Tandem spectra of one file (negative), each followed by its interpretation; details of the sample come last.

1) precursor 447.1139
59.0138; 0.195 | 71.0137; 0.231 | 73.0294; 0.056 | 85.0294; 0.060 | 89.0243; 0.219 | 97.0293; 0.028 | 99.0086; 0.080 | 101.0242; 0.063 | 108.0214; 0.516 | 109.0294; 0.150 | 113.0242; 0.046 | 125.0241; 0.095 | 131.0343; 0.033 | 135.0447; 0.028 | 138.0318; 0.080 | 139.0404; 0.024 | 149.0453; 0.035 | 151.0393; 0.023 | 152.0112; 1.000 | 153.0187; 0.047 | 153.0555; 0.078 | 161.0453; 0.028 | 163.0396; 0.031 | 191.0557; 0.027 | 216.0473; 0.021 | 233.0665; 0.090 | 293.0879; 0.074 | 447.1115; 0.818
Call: Ion formula C18H23O13-; adduct and structure open.
Assigned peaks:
447.1115 C18H23O13- precursor
293.0879 C11H17O9-
233.0665 C9H13O7-
153.0555 C8H9O3-
153.0187 C7H5O4-
152.0112 C7H4O4-•
125.0241 C6H5O3-
113.0242 C5H5O3-
109.0294 C6H5O2-
108.0214 C6H4O2-•
101.0242 C4H5O3-
99.0086 C4H3O3-
89.0243 C3H5O3-
85.0294 C4H5O2-
73.0294 C3H5O2-
71.0137 C3H3O2-
59.0138 C2H3O2-

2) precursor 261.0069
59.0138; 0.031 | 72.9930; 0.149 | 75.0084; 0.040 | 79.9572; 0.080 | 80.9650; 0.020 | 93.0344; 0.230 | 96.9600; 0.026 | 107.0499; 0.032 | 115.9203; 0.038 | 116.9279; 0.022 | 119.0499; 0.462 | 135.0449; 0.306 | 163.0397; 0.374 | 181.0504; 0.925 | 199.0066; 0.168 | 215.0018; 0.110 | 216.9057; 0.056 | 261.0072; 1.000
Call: Ion formula C9H9O7S-; adduct and structure open.
Assigned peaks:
261.0072 C9H9O7S- precursor
215.0018 C8H7O5S- (CH2O2 lost)
199.0066 C8H7O4S- (CH2O3 lost)
181.0504 C9H9O4- (SO3 lost)
163.0397 C9H7O3- (H2O4S lost)
135.0449 C8H7O2-
119.0499 C8H7O-
93.0344 C6H5O-
75.0084 C2H3O3-
72.9930 C2HO3-

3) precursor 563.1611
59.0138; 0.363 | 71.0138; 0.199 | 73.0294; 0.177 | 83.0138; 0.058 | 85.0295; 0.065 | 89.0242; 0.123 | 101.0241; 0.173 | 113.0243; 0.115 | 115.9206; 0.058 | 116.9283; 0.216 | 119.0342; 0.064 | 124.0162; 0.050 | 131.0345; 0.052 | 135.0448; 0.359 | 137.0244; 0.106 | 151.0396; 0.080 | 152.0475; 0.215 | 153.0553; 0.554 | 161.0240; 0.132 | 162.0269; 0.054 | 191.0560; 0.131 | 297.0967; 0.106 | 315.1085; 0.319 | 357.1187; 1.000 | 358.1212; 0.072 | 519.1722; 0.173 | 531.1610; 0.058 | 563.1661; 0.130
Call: Ion formula C23H31O16-; adduct and structure open.
Assigned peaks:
563.1661 C23H31O16- precursor
519.1722 C22H31O14- (CO2 lost)
357.1187 C16H21O9-
315.1085 C14H19O8-
297.0967 C14H17O7-
191.0560 C7H11O6-
161.0240 C9H5O3-
153.0553 C8H9O3-
152.0475 C8H8O3-•
151.0396 C8H7O3-
137.0244 C7H5O3-
135.0448 C8H7O2-
131.0345 C5H7O4-
119.0342 C4H7O4-
113.0243 C5H5O3-
101.0241 C4H5O3-
89.0242 C3H5O3-
85.0295 C4H5O2-
83.0138 C4H3O2-
73.0294 C3H5O2-
71.0138 C3H3O2-
59.0138 C2H3O2-

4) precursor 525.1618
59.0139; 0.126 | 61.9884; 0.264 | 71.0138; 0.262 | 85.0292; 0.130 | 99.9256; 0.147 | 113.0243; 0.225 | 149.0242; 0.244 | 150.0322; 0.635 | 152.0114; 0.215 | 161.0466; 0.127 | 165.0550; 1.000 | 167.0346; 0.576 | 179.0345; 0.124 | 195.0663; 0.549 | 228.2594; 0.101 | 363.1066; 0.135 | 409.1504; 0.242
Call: Ion formula C24H29O13-; adduct and structure open.
Assigned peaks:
409.1504 C20H25O9-
195.0663 C10H11O4-
179.0345 C9H7O4-
167.0346 C8H7O4-
165.0550 C9H9O3-
152.0114 C7H4O4-•
150.0322 C8H6O3-•
149.0242 C8H5O3-
113.0243 C5H5O3-
85.0292 C4H5O2-
71.0138 C3H3O2-
59.0139 C2H3O2-

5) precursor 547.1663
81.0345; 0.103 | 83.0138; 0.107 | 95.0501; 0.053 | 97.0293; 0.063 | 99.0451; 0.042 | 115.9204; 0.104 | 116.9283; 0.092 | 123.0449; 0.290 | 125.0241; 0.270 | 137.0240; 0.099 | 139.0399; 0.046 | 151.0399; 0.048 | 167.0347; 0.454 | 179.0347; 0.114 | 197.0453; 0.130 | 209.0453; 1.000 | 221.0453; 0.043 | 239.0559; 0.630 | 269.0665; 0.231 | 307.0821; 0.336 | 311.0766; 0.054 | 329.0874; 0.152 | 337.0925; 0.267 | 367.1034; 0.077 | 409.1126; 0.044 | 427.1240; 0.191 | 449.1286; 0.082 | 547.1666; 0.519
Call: Tentative composition C23H31O15-.
Assigned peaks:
547.1666 C23H31O15- precursor
449.1286 C18H25O13- (C5H6O2 lost)
427.1240 C19H23O11-
409.1126 C19H21O10-
367.1034 C17H19O9-
337.0925 C16H17O8-
329.0874 C14H17O9-
311.0766 C14H15O8-
307.0821 C15H15O7-
269.0665 C12H13O7-
239.0559 C11H11O6-
221.0453 C11H9O5-
209.0453 C10H9O5-
197.0453 C9H9O5-
179.0347 C9H7O4-
167.0347 C8H7O4-
151.0399 C8H7O3-
139.0399 C7H7O3-
137.0240 C7H5O3-
125.0241 C6H5O3-
123.0449 C7H7O2-
99.0451 C5H7O2-
97.0293 C5H5O2-
95.0501 C6H7O-
83.0138 C4H3O2-
81.0345 C5H5O-

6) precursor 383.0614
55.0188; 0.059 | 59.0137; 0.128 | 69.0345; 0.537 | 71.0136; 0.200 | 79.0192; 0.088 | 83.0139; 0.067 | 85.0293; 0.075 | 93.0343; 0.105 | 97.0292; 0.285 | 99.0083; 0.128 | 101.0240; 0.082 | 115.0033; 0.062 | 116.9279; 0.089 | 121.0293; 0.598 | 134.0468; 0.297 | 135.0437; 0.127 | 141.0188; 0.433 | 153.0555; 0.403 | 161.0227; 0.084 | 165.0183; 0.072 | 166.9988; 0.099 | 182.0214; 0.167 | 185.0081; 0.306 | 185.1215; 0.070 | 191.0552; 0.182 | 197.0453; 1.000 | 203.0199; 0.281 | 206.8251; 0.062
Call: Tentative composition C16H15O11-.
Assigned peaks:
203.0199 C7H7O7-
197.0453 C9H9O5-
185.0081 C7H5O6-
182.0214 C8H6O5-•
165.0183 C8H5O4-
153.0555 C8H9O3-
141.0188 C6H5O4-
121.0293 C7H5O2-
115.0033 C4H3O4-
101.0240 C4H5O3-
99.0083 C4H3O3-
97.0292 C5H5O2-
93.0343 C6H5O-
85.0293 C4H5O2-
83.0139 C4H3O2-
79.0192 C5H3O-
71.0136 C3H3O2-
69.0345 C4H5O-
59.0137 C2H3O2-
55.0188 C3H3O-

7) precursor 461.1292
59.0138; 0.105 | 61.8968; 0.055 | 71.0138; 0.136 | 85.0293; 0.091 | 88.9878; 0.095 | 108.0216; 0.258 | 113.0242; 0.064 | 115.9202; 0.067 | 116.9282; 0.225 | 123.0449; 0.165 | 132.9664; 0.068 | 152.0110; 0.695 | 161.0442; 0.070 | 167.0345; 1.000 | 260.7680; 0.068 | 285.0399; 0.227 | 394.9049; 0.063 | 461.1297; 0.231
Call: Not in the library, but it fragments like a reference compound (COc1cc(C=CC(=O)O)ccc1OC1OC(CO)C(O)C(O)C1OC1OCC(O)(CO)C1O) offset by -26.0157 = -C2H2. That gives C19H26O13 ([M-H]-). The formula is firmer than the structure.
Assigned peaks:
461.1297 C19H25O13- precursor
167.0345 C8H7O4-
152.0110 C7H4O4-•
123.0449 C7H7O2-
113.0242 C5H5O3-
108.0216 C6H4O2-•
71.0138 C3H3O2-
59.0138 C2H3O2-

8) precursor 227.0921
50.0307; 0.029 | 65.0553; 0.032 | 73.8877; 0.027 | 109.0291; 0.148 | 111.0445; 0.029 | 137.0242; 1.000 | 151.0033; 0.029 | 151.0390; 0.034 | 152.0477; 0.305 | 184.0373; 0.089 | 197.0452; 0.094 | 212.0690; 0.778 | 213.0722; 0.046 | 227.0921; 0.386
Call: Ion C11H15O5-, likely [M-H]- of C11H16O5; structure open.
Candidates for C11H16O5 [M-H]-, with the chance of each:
3-(4-hydroxy-3,5-dimethoxyphenyl)propane-1,2-diol, COc1cc(CC(O)CO)cc(OC)c1O, p=0.24
something else, p=0.76
Assigned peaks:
227.0921 C11H15O5- precursor
212.0690 C10H12O5-•
197.0452 C9H9O5- (C2H6 lost)
152.0477 C8H8O3-•
137.0242 C7H5O3- (C4H10O2 lost)
109.0291 C6H5O2-
